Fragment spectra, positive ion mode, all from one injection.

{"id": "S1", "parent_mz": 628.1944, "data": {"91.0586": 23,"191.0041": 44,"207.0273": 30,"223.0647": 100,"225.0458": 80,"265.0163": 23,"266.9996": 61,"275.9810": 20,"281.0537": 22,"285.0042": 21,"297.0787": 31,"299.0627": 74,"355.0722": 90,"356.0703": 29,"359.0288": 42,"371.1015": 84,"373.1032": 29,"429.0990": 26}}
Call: No annotation. tR 7.9 min.

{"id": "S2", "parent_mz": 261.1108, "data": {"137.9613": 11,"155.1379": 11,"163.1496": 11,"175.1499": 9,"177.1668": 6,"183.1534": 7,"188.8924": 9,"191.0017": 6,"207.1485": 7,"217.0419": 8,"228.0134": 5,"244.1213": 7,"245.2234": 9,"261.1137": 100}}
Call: Not annotated. tR 6.8 min.

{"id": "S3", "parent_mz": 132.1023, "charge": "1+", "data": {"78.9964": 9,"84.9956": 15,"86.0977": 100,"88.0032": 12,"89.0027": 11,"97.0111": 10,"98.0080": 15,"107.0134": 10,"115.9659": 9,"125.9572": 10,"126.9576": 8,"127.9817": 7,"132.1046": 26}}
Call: Likely formula C6H13NO2 ([M+H]+, ion C6H14NO2+). Confidence 0.96. tR 8.1 min.
Structure candidates for C6H13NO2 [M+H]+, most likely first: Leucine, CC(C)CC(N)C(=O)O: 13%; Isoleucine, CCC(C)C(N)C(=O)O: 6%; Norleucine, CCCCC(N)C(=O)O: 4%; something else: 77%

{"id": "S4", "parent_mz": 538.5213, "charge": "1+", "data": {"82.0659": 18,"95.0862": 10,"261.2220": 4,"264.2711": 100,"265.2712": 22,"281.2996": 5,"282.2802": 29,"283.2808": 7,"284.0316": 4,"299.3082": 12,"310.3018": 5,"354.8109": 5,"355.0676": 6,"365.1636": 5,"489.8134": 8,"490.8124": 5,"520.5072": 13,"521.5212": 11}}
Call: Lipid: Cer 18:1;O2/16:0 (C34H67NO3, [M+H]+). Double-bond positions are not determined. tR 9.9 min.

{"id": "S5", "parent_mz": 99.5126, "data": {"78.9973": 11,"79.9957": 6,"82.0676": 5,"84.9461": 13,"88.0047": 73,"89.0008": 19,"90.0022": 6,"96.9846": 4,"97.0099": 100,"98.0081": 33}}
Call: No confident match or formula. tR 8.0 min.

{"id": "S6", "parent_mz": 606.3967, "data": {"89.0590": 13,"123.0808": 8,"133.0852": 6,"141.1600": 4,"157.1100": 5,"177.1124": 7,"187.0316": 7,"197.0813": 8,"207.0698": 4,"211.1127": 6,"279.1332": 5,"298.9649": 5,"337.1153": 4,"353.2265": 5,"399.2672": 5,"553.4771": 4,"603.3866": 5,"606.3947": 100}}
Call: No confident match or formula. tR 7.2 min.

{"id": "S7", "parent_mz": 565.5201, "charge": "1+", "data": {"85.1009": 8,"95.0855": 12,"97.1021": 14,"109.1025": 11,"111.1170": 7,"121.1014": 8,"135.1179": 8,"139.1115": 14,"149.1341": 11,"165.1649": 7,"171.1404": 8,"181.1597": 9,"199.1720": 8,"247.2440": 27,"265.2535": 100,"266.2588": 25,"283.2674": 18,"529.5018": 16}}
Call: Ion formula C36H69O4+; adduct and structure open. Confidence 1.00. tR 9.7 min.

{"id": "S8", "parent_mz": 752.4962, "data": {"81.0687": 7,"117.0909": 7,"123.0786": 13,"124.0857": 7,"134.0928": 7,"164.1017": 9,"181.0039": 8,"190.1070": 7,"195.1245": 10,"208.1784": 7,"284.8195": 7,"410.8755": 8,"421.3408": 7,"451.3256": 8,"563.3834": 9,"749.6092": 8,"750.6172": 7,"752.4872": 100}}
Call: No annotation. tR 7.7 min.

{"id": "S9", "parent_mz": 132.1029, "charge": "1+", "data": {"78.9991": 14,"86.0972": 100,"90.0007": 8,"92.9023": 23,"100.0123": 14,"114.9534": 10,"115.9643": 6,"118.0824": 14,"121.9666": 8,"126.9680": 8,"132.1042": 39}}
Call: Likely formula C6H13NO2 ([M+H]+, ion C6H14NO2+). Likely class: Carboxylic acids and derivatives. Confidence 0.94. tR 9.4 min.
Structure candidates for C6H13NO2 [M+H]+, most likely first: Leucine, CC(C)CC(N)C(=O)O: 18%; Isoleucine, CCC(C)C(N)C(=O)O: 4%; something else: 78%

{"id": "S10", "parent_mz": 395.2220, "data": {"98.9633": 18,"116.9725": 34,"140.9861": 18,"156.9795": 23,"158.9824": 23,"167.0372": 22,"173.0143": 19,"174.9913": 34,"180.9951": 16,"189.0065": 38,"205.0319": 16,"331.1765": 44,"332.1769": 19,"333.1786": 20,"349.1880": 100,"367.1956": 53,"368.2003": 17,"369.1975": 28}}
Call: No confident match or formula. tR 7.2 min.

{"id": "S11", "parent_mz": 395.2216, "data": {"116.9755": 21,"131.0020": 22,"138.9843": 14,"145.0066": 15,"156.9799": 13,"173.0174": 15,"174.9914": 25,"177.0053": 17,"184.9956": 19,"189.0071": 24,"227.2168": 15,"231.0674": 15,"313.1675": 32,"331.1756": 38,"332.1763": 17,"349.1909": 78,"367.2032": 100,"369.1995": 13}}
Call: No annotation. tR 7.2 min.

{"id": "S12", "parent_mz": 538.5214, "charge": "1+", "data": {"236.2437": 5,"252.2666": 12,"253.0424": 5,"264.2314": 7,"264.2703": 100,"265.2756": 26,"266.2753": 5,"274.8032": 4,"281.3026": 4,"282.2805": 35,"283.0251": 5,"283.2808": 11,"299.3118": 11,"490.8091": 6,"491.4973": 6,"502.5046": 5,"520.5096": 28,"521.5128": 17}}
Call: Lipid: Cer 18:1;O2/16:0 (C34H67NO3, [M+H]+). tR 9.8 min.

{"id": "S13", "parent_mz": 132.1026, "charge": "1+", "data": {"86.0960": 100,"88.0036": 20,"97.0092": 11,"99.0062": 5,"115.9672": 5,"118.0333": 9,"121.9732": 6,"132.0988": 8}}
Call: Likely formula C6H13NO2 ([M+H]+, ion C6H14NO2+). Likely class: Carboxylic acids and derivatives. Confidence 0.97. tR 8.7 min.
Structure candidates for C6H13NO2 [M+H]+, most likely first: Leucine, CC(C)CC(N)C(=O)O: 13%; Isoleucine, CCC(C)C(N)C(=O)O: 6%; Norleucine, CCCCC(N)C(=O)O: 4%; something else: 77%

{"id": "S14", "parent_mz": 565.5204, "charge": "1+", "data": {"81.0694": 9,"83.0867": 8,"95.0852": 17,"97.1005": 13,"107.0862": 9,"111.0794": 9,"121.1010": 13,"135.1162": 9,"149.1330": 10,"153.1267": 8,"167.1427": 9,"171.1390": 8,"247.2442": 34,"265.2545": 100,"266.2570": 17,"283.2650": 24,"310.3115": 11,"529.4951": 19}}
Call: Assigned ions: 283.2650 C18H35O2+, 265.2545 C18H33O+, 247.2442 C18H31+, 149.1330 C11H17+, 121.1010 C9H13+, 95.0852 C7H11+. Ion formula C36H69O4+; adduct and structure open. Confidence 1.00. tR 9.7 min.

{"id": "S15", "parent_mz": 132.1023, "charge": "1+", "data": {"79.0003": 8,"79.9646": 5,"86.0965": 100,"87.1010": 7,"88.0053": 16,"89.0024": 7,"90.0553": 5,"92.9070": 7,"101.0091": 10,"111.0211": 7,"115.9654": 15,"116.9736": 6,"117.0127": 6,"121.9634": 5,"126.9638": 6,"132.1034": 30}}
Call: Likely formula C6H13NO2 ([M+H]+, ion C6H14NO2+). Confidence 0.94. tR 9.4 min.
Structure candidates for C6H13NO2 [M+H]+, most likely first: Leucine, CC(C)CC(N)C(=O)O: 49%; Isoleucine, CCC(C)C(N)C(=O)O: 7%; something else: 44%

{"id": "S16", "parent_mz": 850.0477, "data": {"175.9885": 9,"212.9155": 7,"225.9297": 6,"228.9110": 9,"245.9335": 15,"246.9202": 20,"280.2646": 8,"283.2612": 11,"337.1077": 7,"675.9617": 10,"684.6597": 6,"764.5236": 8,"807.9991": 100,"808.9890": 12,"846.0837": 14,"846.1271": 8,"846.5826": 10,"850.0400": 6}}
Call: No annotation. tR 8.8 min.

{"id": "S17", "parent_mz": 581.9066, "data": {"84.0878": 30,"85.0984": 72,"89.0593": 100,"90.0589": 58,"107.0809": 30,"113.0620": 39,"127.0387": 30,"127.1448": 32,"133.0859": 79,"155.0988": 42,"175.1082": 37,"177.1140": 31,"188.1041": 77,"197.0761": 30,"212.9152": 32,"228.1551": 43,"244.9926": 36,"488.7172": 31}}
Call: Unknown. tR 7.2 min.

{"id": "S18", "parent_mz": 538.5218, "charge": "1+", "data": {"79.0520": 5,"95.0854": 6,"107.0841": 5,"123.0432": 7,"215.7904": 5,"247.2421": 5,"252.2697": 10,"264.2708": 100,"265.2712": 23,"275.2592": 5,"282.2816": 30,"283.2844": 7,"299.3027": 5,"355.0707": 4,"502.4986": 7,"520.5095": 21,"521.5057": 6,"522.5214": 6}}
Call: Head-group and chain ions give ceramide: Cer 18:1;O2/16:0, C34H67NO3, [M+H]+. tR 9.8 min.

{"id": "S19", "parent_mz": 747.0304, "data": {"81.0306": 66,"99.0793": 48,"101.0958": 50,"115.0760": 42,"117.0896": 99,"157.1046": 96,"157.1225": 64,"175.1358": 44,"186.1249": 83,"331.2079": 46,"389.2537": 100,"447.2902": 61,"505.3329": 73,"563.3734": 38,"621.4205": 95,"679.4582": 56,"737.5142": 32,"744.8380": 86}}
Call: Unknown. tR 8.3 min.

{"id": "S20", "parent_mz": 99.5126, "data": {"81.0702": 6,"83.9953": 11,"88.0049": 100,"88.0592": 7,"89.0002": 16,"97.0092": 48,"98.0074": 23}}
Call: No confident match or formula. tR 7.5 min.

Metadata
Organism or sample type: Homo sapiens
Instrument: maXis
Extract: ethanol extraction
Material: stool
Recent antibiotic use: <1 week
Project: CMI - UVA Fecal Metabolomics 10.11.2018
Tags: CMI, GNPS, Fecal, Metabolomics
